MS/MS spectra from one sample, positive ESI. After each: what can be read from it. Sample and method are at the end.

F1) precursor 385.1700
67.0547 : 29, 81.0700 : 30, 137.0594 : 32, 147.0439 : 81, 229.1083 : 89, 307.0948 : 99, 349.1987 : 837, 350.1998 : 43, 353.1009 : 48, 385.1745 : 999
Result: Unknown. Eluted at 5.2 min.

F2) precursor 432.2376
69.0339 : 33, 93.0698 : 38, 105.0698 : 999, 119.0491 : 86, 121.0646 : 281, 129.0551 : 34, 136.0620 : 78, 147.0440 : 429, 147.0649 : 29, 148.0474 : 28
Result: C24H34NO6+; most likely C24H30O6 as [M+NH4]+. No structure assigned. Eluted at 5.1 min.
Peak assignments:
- m/z 105.0698 C8H9+
- m/z 119.0491 C8H7O+
- m/z 121.0646 C8H9O+
- m/z 147.0440 C9H7O2+

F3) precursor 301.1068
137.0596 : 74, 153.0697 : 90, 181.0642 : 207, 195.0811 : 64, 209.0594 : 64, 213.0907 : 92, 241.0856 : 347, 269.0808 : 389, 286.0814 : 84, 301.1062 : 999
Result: C17H16O5, [M+H]+: 3,4,6-trimethoxyphenanthrene-2,7-diol or an isomer (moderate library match). COc1cc2c(ccc3cc(O)c(OC)c(OC)c32)cc1O. Eluted at 4.9 min.
Peak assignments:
- m/z 153.0697 C12H9+
- m/z 181.0642 C13H9O+
- m/z 195.0811 C14H11O+
- m/z 209.0594 C14H9O2+ (C3H8O3 lost)
- m/z 213.0907 C14H13O2+ (C3H4O3 lost)
- m/z 241.0856 C15H13O3+ (C2H4O2 lost)
- m/z 269.0808 C16H13O4+ (CH4O lost)
- m/z 301.1062 C17H17O5+ precursor

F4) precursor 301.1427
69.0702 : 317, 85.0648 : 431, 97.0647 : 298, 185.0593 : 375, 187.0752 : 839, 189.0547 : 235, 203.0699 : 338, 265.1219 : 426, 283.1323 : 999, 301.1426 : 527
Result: Composition C18H21O4+; not identified further. Eluted at 5.3 min.
Peak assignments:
- m/z 69.0702 C5H9+
- m/z 85.0648 C5H9O+
- m/z 97.0647 C6H9O+
- m/z 185.0593 C12H9O2+
- m/z 187.0752 C12H11O2+
- m/z 189.0547 C11H9O3+
- m/z 203.0699 C12H11O3+ (C6H10O lost)
- m/z 265.1219 C18H17O2+ (2 H2O lost)
- m/z 283.1323 C18H19O3+ (H2O lost)
- m/z 301.1426 C18H21O4+ precursor

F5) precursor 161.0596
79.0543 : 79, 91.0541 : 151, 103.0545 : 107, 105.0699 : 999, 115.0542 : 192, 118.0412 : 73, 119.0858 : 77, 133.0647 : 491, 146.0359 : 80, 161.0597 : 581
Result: Composition C10H9O2+; not identified further. Eluted at 4.9 min.
Peak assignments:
- m/z 79.0543 C6H7+ (C4H2O2 lost)
- m/z 91.0541 C7H7+ (C3H2O2 lost)
- m/z 103.0545 C8H7+ (C2H2O2 lost)
- m/z 105.0699 C8H9+ (C2O2 lost)
- m/z 115.0542 C9H7+ (CH2O2 lost)
- m/z 133.0647 C9H9O+ (CO lost)
- m/z 161.0597 C10H9O2+ precursor

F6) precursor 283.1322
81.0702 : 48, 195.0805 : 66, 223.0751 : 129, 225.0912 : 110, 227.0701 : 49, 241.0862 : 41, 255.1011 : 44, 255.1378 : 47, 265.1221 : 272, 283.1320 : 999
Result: Composition C18H19O3+; not identified further. Eluted at 5.3 min.
Peak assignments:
- m/z 81.0702 C6H9+
- m/z 195.0805 C14H11O+ (C4H8O2 lost)
- m/z 223.0751 C15H11O2+ (C3H8O lost)
- m/z 225.0912 C15H13O2+ (C3H6O lost)
- m/z 227.0701 C14H11O3+ (C4H8 lost)
- m/z 241.0862 C15H13O3+ (C3H6 lost)
- m/z 255.1011 C16H15O3+ (C2H4 lost)
- m/z 255.1378 C17H19O2+ (CO lost)
- m/z 265.1221 C18H17O2+ (H2O lost)
- m/z 283.1320 C18H19O3+ precursor

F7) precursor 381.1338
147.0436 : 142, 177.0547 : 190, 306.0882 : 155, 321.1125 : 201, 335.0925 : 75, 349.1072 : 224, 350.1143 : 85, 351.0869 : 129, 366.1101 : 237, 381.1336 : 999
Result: Composition C22H21O6+; not identified further. Eluted at 5.0 min.
Peak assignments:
- m/z 147.0436 C9H7O2+
- m/z 177.0547 C10H9O3+
- m/z 306.0882 C19H14O4+•
- m/z 321.1125 C20H17O4+ (C2H4O2 lost)
- m/z 349.1072 C21H17O5+ (CH4O lost)
- m/z 350.1143 C21H18O5+•
- m/z 351.0869 C20H15O6+ (C2H6 lost)
- m/z 366.1101 C21H18O6+•
- m/z 381.1336 C22H21O6+ precursor

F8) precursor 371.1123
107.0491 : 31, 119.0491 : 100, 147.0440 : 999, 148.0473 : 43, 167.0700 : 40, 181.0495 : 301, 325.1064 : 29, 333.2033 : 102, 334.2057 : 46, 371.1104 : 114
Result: Composition C20H19O7+; not identified further. Class: Cinnamic acids and derivatives. Eluted at 5.0 min.
Peak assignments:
- m/z 119.0491 C8H7O+
- m/z 147.0440 C9H7O2+
- m/z 167.0700 C9H11O3+
- m/z 181.0495 C9H9O4+
- m/z 371.1104 C20H19O7+ precursor

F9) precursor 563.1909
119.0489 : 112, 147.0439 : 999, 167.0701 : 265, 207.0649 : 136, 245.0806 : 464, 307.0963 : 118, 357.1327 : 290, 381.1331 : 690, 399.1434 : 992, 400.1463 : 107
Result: Composition C31H31O10+; not identified further. Eluted at 5.2 min.
Structure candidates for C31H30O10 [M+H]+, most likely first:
- 8% COC(=O)C=Cc1cc(OC)c2c(c1)C(COC(=O)C=Cc1ccc(O)cc1)C(c1cc(OC)c(O)c(OC)c1)O2 (in silico)
- 6% COc1cc(C=C(C=O)C(=Cc2cc(OC)c(O)c(OC)c2)COC(=O)C=Cc2ccc(O)cc2)cc(OC)c1O (in silico)
- 86% none of these
Peak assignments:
- m/z 119.0489 C8H7O+
- m/z 147.0439 C9H7O2+
- m/z 167.0701 C9H11O3+
- m/z 207.0649 C11H11O4+
- m/z 245.0806 C14H13O4+
- m/z 307.0963 C19H15O4+
- m/z 357.1327 C20H21O6+
- m/z 381.1331 C22H21O6+
- m/z 399.1434 C22H23O7+

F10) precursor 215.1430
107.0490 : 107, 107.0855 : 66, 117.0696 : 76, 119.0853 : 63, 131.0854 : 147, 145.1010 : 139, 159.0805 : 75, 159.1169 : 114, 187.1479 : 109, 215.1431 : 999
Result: Composition C15H19O+; not identified further. Eluted at 5.1 min.
Peak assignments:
- m/z 107.0490 C7H7O+
- m/z 107.0855 C8H11+
- m/z 117.0696 C9H9+ (C6H10O lost)
- m/z 119.0853 C9H11+ (C6H8O lost)
- m/z 131.0854 C10H11+ (C5H8O lost)
- m/z 145.1010 C11H13+ (C4H6O lost)
- m/z 159.0805 C11H11O+ (C4H8 lost)
- m/z 159.1169 C12H15+ (C3H4O lost)
- m/z 187.1479 C14H19+ (CO lost)
- m/z 215.1431 C15H19O+ precursor

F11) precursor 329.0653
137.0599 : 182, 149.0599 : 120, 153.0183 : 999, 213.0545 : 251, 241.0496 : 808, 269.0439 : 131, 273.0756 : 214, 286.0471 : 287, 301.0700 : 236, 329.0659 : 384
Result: Composition C17H13O7+; not identified further. Eluted at 4.7 min.
Peak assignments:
- m/z 149.0599 C9H9O2+
- m/z 153.0183 C7H5O4+
- m/z 213.0545 C13H9O3+
- m/z 241.0496 C14H9O4+ (C3H4O3 lost)
- m/z 269.0439 C15H9O5+ (C2H4O2 lost)
- m/z 273.0756 C15H13O5+ (C2O2 lost)
- m/z 286.0471 C15H10O6+•
- m/z 301.0700 C16H13O6+ (CO lost)
- m/z 329.0659 C17H13O7+ precursor

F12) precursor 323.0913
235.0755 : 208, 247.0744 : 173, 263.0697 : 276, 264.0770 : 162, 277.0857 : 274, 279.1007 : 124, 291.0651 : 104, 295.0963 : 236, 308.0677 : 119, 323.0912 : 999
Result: Composition C19H15O5+; not identified further. Eluted at 4.8 min.
Peak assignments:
- m/z 235.0755 C16H11O2+ (C3H4O3 lost)
- m/z 247.0744 C17H11O2+ (C2H4O3 lost)
- m/z 263.0697 C17H11O3+ (C2H4O2 lost)
- m/z 264.0770 C17H12O3+•
- m/z 277.0857 C18H13O3+ (CH2O2 lost)
- m/z 279.1007 C18H15O3+ (CO2 lost)
- m/z 291.0651 C18H11O4+ (CH4O lost)
- m/z 295.0963 C18H15O4+ (CO lost)
- m/z 308.0677 C18H12O5+•
- m/z 323.0912 C19H15O5+ precursor

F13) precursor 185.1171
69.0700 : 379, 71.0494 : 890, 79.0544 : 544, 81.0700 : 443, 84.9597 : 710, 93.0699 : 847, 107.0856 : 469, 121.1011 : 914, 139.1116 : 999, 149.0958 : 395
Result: Composition C10H17O3+; not identified further. Eluted at 5.1 min.
Peak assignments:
- m/z 69.0700 C5H9+
- m/z 71.0494 C4H7O+
- m/z 79.0544 C6H7+
- m/z 81.0700 C6H9+
- m/z 93.0699 C7H9+ (C3H8O3 lost)
- m/z 107.0856 C8H11+ (C2H6O3 lost)
- m/z 121.1011 C9H13+ (CH2O2 + H2O lost)
- m/z 139.1116 C9H15O+ (CH2O2 lost)
- m/z 149.0958 C10H13O+ (2 H2O lost)

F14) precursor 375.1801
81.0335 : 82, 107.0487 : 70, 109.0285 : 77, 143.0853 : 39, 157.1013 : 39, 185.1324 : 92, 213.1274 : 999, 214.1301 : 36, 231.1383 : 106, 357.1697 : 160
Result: Composition C21H27O6+; not identified further. Eluted at 4.9 min.
Peak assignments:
- m/z 81.0335 C5H5O+
- m/z 107.0487 C7H7O+
- m/z 109.0285 C6H5O2+
- m/z 185.1324 C14H17+
- m/z 213.1274 C15H17O+
- m/z 231.1383 C15H19O2+
- m/z 357.1697 C21H25O5+ (H2O lost)

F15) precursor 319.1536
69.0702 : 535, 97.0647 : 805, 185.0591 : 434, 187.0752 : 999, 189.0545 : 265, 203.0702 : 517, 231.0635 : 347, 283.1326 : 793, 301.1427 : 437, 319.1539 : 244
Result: C18H23O5+; most likely C18H22O5 as [M+H]+. No structure assigned. Eluted at 5.3 min.
Structure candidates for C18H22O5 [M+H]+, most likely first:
- 23% Zearalenone, CC1CCCC(=O)CCCC=Cc2cc(O)cc(O)c2C(=O)O1
- 22% CC1CCCC(=O)CCCC=Cc2c(O)cc(O)cc2C(=O)O1
- 3% CC1CCCC(=O)CCCC=Cc2cc(O)c(O)cc2C(=O)O1
- 52% none of these
Peak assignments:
- m/z 69.0702 C5H9+
- m/z 97.0647 C6H9O+
- m/z 185.0591 C12H9O2+
- m/z 187.0752 C12H11O2+
- m/z 189.0545 C11H9O3+
- m/z 203.0702 C12H11O3+
- m/z 283.1326 C18H19O3+ (2 H2O lost)
- m/z 301.1427 C18H21O4+ (H2O lost)
- m/z 319.1539 C18H23O5+ precursor

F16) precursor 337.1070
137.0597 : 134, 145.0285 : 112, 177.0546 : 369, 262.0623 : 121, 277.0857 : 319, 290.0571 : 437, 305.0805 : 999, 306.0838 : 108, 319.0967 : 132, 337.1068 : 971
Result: Composition C20H17O5+; not identified further. Eluted at 4.7 min.
Peak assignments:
- m/z 137.0597 C8H9O2+
- m/z 145.0285 C9H5O2+
- m/z 177.0546 C10H9O3+
- m/z 262.0623 C17H10O3+•
- m/z 277.0857 C18H13O3+ (C2H4O2 lost)
- m/z 290.0571 C18H10O4+•
- m/z 305.0805 C19H13O4+ (CH4O lost)
- m/z 319.0967 C20H15O4+ (H2O lost)
- m/z 337.1068 C20H17O5+ precursor

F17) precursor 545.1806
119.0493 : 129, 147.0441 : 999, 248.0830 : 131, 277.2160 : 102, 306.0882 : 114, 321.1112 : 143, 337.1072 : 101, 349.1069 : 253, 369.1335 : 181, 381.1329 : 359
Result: Composition C31H29O9+; not identified further. Eluted at 4.8 min.
Peak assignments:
- m/z 119.0493 C8H7O+
- m/z 147.0441 C9H7O2+
- m/z 248.0830 C17H12O2+•
- m/z 306.0882 C19H14O4+•
- m/z 321.1112 C20H17O4+
- m/z 337.1072 C20H17O5+
- m/z 349.1069 C21H17O5+
- m/z 369.1335 C21H21O6+
- m/z 381.1329 C22H21O6+

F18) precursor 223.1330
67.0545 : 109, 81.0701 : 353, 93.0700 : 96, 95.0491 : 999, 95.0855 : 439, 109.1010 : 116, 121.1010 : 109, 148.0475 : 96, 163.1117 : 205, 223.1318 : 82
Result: Composition C13H19O3+; not identified further. Eluted at 5.3 min.
Peak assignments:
- m/z 67.0545 C5H7+
- m/z 81.0701 C6H9+
- m/z 93.0700 C7H9+
- m/z 95.0491 C6H7O+
- m/z 95.0855 C7H11+
- m/z 109.1010 C8H13+
- m/z 121.1010 C9H13+
- m/z 163.1117 C11H15O+ (C2H4O2 lost)
- m/z 223.1318 C13H19O3+ precursor

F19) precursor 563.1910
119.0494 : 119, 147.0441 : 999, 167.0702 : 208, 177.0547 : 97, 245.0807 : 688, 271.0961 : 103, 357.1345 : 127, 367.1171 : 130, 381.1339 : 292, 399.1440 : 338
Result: Composition C31H31O10+; not identified further. Eluted at 4.7 min.
Structure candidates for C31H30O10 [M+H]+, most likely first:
- 8% COC(=O)C=Cc1cc(OC)c2c(c1)C(COC(=O)C=Cc1ccc(O)cc1)C(c1cc(OC)c(O)c(OC)c1)O2 (in silico)
- 6% COc1cc(C=C(C=O)C(=Cc2cc(OC)c(O)c(OC)c2)COC(=O)C=Cc2ccc(O)cc2)cc(OC)c1O (in silico)
- 86% none of these
Peak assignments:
- m/z 119.0494 C8H7O+
- m/z 147.0441 C9H7O2+
- m/z 167.0702 C9H11O3+
- m/z 177.0547 C10H9O3+
- m/z 245.0807 C14H13O4+
- m/z 271.0961 C16H15O4+
- m/z 367.1171 C21H19O6+
- m/z 381.1339 C22H21O6+
- m/z 399.1440 C22H23O7+

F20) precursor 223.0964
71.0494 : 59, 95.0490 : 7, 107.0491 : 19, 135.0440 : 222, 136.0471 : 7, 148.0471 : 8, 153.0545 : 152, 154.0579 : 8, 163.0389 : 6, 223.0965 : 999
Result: C12H15O4+; most likely C12H14O4 as [M+H]+. No structure assigned. Eluted at 4.9 min.
Peak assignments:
- m/z 71.0494 C4H7O+
- m/z 107.0491 C7H7O+
- m/z 135.0440 C8H7O2+ (C4H8O2 lost)
- m/z 153.0545 C8H9O3+ (C4H6O lost)
- m/z 223.0965 C12H15O4+ precursor

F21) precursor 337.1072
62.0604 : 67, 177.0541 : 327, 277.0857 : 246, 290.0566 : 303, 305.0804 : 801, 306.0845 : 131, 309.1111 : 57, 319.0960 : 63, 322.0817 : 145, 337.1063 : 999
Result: Composition C20H17O5+; not identified further. Eluted at 5.2 min.
Peak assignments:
- m/z 177.0541 C10H9O3+
- m/z 277.0857 C18H13O3+ (C2H4O2 lost)
- m/z 290.0566 C18H10O4+•
- m/z 305.0804 C19H13O4+ (CH4O lost)
- m/z 309.1111 C19H17O4+ (CO lost)
- m/z 319.0960 C20H15O4+ (H2O lost)
- m/z 337.1063 C20H17O5+ precursor

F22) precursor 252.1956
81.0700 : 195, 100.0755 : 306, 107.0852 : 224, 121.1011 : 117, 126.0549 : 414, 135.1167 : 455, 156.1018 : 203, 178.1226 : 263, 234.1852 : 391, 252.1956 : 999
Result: Composition C15H26NO2+; not identified further. Eluted at 5.4 min.
Peak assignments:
- m/z 81.0700 C6H9+
- m/z 100.0755 C5H10NO+
- m/z 107.0852 C8H11+
- m/z 121.1011 C9H13+
- m/z 126.0549 C6H8NO2+
- m/z 135.1167 C10H15+
- m/z 156.1018 C8H14NO2+ (C7H12 lost)
- m/z 178.1226 C11H16NO+ (C4H10O lost)
- m/z 234.1852 C15H24NO+ (H2O lost)
- m/z 252.1956 C15H26NO2+ precursor

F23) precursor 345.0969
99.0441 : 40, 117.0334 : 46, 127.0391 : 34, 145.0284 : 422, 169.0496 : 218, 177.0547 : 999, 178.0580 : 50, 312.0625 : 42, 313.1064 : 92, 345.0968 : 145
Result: Ion formula probably C18H17O7+. Eluted at 4.8 min.
Structure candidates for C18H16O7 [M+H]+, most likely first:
- 24% COc1cc(C=CC(=O)Oc2ccc(C(=O)O)cc2OC)ccc1O
- 12% COC(=O)c1ccc(OC(=O)C=Cc2ccc(O)c(OC)c2)c(O)c1
- 64% none of these
Peak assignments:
- m/z 99.0441 C5H7O2+
- m/z 117.0334 C8H5O+
- m/z 145.0284 C9H5O2+
- m/z 169.0496 C8H9O4+
- m/z 177.0547 C10H9O3+
- m/z 345.0968 C18H17O7+ precursor

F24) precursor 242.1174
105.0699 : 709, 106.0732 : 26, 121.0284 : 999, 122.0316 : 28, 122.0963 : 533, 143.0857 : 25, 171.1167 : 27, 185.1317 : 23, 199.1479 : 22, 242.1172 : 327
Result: Composition C15H16NO2+; not identified further. Class: Benzene and substituted derivatives. Eluted at 5.3 min.
Peak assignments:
- m/z 105.0699 C8H9+
- m/z 121.0284 C7H5O2+
- m/z 122.0963 C8H12N+
- m/z 242.1172 C15H16NO2+ precursor

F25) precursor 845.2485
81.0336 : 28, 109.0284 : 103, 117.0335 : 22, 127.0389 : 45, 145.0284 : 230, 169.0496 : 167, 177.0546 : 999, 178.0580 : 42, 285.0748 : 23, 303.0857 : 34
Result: Composition C40H45O20+; not identified further. Class: Carboxylic acids and derivatives. Eluted at 4.8 min.
Peak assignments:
- m/z 109.0284 C6H5O2+
- m/z 127.0389 C6H7O3+
- m/z 145.0284 C9H5O2+
- m/z 169.0496 C8H9O4+
- m/z 177.0546 C10H9O3+

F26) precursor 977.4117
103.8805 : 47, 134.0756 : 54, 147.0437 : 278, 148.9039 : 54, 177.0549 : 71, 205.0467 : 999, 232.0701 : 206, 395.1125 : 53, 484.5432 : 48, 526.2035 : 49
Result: Unassigned. Eluted at 5.1 min.

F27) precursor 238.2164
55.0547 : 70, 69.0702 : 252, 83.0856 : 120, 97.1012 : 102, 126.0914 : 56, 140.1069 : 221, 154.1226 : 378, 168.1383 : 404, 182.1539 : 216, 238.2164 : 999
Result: Composition C15H28NO+; not identified further. Eluted at 5.5 min.
Peak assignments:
- m/z 55.0547 C4H7+
- m/z 69.0702 C5H9+
- m/z 83.0856 C6H11+
- m/z 97.1012 C7H13+
- m/z 126.0914 C7H12NO+
- m/z 140.1069 C8H14NO+ (C7H14 lost)
- m/z 154.1226 C9H16NO+ (C6H12 lost)
- m/z 168.1383 C10H18NO+ (C5H10 lost)
- m/z 182.1539 C11H20NO+ (C4H8 lost)
- m/z 238.2164 C15H28NO+ precursor

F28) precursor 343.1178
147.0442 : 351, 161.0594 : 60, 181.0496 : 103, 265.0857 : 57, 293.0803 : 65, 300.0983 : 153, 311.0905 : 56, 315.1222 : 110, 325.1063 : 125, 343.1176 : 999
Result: Composition C19H19O6+; not identified further. Eluted at 4.8 min.
Peak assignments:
- m/z 147.0442 C9H7O2+
- m/z 161.0594 C10H9O2+
- m/z 181.0496 C9H9O4+
- m/z 265.0857 C17H13O3+ (C2H6O3 lost)
- m/z 293.0803 C18H13O4+ (CH6O2 lost)
- m/z 300.0983 C17H16O5+•
- m/z 311.0905 C18H15O5+ (CH4O lost)
- m/z 315.1222 C18H19O5+ (CO lost)
- m/z 325.1063 C19H17O5+ (H2O lost)
- m/z 343.1176 C19H19O6+ precursor

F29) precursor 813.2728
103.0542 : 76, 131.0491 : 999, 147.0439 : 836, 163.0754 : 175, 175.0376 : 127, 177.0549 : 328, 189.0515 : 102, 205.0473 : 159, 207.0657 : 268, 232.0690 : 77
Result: Unknown. Eluted at 5.0 min.

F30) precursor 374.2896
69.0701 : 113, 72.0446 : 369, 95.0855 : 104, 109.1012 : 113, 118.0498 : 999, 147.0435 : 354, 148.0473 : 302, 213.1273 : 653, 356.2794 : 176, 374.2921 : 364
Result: C20H40NO5+; most likely C20H39NO5 as [M+H]+. No structure assigned. Eluted at 5.5 min.
Peak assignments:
- m/z 69.0701 C5H9+
- m/z 72.0446 C3H6NO+
- m/z 95.0855 C7H11+
- m/z 109.1012 C8H13+
- m/z 118.0498 C4H8NO3+
- m/z 147.0435 C9H7O2+
- m/z 356.2794 C20H38NO4+ (H2O lost)
- m/z 374.2921 C20H40NO5+ precursor

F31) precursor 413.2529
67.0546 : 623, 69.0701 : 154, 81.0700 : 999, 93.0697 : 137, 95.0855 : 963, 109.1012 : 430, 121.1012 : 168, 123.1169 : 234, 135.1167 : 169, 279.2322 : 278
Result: Composition C22H37O7+; not identified further. Eluted at 5.3 min.
Peak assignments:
- m/z 67.0546 C5H7+
- m/z 69.0701 C5H9+
- m/z 81.0700 C6H9+
- m/z 93.0697 C7H9+
- m/z 95.0855 C7H11+
- m/z 109.1012 C8H13+
- m/z 121.1012 C9H13+
- m/z 123.1169 C9H15+
- m/z 135.1167 C10H15+
- m/z 279.2322 C18H31O2+

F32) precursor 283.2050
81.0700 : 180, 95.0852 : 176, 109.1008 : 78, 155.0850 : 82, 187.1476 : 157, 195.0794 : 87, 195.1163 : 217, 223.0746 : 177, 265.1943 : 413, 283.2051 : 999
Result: Composition C20H27O+; not identified further. Eluted at 5.2 min.
Peak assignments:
- m/z 81.0700 C6H9+
- m/z 95.0852 C7H11+
- m/z 109.1008 C8H13+
- m/z 155.0850 C12H11+
- m/z 187.1476 C14H19+ (C6H8O lost)
- m/z 195.1163 C15H15+ (C5H12O lost)
- m/z 265.1943 C20H25+ (H2O lost)
- m/z 283.2051 C20H27O+ precursor

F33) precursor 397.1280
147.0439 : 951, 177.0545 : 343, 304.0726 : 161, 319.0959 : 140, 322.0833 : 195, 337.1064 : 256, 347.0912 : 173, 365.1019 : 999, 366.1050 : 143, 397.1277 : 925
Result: Composition C22H21O7+; not identified further. Eluted at 5.0 min.
Peak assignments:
- m/z 147.0439 C9H7O2+
- m/z 177.0545 C10H9O3+
- m/z 304.0726 C19H12O4+•
- m/z 319.0959 C20H15O4+ (C2H6O3 lost)
- m/z 322.0833 C19H14O5+•
- m/z 337.1064 C20H17O5+ (C2H4O2 lost)
- m/z 347.0912 C21H15O5+ (CH6O2 lost)
- m/z 365.1019 C21H17O6+ (CH4O lost)
- m/z 397.1277 C22H21O7+ precursor

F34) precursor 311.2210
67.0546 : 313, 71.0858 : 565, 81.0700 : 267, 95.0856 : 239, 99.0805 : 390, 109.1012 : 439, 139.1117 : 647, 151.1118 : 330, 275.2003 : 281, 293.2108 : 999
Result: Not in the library, but it fragments like FA 18:3;O offset by +15.9949 = +O. Ion C18H31O4+, neutral C18H30O4. Reads as an extra oxygen (hydroxylated or oxidized form). The link is tentative. Eluted at 4.7 min.
Peak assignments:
- m/z 67.0546 C5H7+
- m/z 71.0858 C5H11+
- m/z 81.0700 C6H9+
- m/z 95.0856 C7H11+
- m/z 99.0805 C6H11O+
- m/z 109.1012 C8H13+
- m/z 139.1117 C9H15O+
- m/z 151.1118 C10H15O+
- m/z 293.2108 C18H29O3+ (H2O lost)

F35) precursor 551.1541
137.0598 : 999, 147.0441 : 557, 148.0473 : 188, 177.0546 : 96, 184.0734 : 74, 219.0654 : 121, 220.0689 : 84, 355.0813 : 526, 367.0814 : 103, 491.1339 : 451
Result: C29H27O11+; most likely C29H26O11 as [M+H]+. No structure assigned. Eluted at 4.7 min.
Peak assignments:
- m/z 137.0598 C8H9O2+
- m/z 147.0441 C9H7O2+
- m/z 177.0546 C10H9O3+
- m/z 219.0654 C12H11O4+
- m/z 355.0813 C19H15O7+
- m/z 367.0814 C20H15O7+
- m/z 491.1339 C27H23O9+ (C2H4O2 lost)

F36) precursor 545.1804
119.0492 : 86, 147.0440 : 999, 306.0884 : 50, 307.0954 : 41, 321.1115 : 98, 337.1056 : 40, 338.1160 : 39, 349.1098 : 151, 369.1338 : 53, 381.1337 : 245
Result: Composition C31H29O9+; not identified further. Eluted at 5.4 min.
Peak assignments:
- m/z 119.0492 C8H7O+
- m/z 147.0440 C9H7O2+
- m/z 307.0954 C19H15O4+
- m/z 321.1115 C20H17O4+
- m/z 369.1338 C21H21O6+
- m/z 381.1337 C22H21O6+

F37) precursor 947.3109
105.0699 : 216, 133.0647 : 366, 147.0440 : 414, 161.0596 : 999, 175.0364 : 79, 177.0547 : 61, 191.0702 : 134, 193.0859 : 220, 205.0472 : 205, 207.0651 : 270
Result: Not annotated. Eluted at 5.4 min.

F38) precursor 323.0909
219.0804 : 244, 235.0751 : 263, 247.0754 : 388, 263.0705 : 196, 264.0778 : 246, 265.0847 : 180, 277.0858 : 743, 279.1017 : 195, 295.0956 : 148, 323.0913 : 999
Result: Composition C19H15O5+; not identified further. Eluted at 5.4 min.
Peak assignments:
- m/z 219.0804 C16H11O+
- m/z 235.0751 C16H11O2+ (C3H4O3 lost)
- m/z 247.0754 C17H11O2+ (C2H4O3 lost)
- m/z 263.0705 C17H11O3+ (C2H4O2 lost)
- m/z 264.0778 C17H12O3+•
- m/z 277.0858 C18H13O3+ (CH2O2 lost)
- m/z 279.1017 C18H15O3+ (CO2 lost)
- m/z 295.0956 C18H15O4+ (CO lost)
- m/z 323.0913 C19H15O5+ precursor

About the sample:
Source given for the study: C57BL/6N
Instrument: Q Exactive
Run details: latitude and longitude as deposited: 42.06 N, 87.67 W; method: C18 reverse phase, positive mode, Q Exactive; time: post stress; extract: methanol-water (1:1); material: rodent bedding
Study: ONR Primary - Stool
Repository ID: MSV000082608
